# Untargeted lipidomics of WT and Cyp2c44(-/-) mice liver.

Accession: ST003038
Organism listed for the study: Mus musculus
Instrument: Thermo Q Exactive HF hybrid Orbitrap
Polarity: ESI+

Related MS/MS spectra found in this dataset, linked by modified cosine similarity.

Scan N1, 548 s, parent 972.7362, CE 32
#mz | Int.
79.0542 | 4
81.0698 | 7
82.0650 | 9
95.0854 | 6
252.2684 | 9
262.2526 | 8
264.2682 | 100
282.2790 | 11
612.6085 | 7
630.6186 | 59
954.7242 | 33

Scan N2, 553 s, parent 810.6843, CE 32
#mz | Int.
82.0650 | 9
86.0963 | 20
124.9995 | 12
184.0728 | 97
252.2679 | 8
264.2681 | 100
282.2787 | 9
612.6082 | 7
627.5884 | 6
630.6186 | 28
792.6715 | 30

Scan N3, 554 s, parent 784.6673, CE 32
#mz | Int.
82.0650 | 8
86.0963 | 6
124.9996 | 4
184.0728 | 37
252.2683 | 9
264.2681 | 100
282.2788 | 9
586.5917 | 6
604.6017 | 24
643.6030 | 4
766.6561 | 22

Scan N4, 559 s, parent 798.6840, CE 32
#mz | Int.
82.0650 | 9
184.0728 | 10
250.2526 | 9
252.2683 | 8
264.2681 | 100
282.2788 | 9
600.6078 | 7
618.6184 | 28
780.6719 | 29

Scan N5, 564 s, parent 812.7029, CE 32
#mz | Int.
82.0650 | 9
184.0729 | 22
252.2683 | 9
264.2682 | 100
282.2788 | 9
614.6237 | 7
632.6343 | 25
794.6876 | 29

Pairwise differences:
N5 = N3 +C2H4 (28.0357)
N5 = N4 +CH2 (14.0189)
N5 = N2 +H2 (2.0186)
N1 = N5 +C6H8O5 (160.0333)

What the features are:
N5: Ion C48H94NO8+, likely [M+H]+ of C48H93NO8; structure open. Likely class: Sphingolipids.
N3: HexCer 18:1;O2/22:0, C46H89NO8, [M+H]+; hexosylceramide by its class-specific fragments.
N4: Level 3: HexCer 18:1;O2/23:0 | C47H91NO8 | [M+H]+. Double-bond positions are not determined.
N2: Fragments are those of a hexosylceramide. Mass fits HexCer 18:1;O2/24:1, C48H91NO8, as [M+H]+.
N1: Ion C54H102NO13+, likely [M+H]+ of C54H101NO13; structure open. Likely class: Sphingolipids.
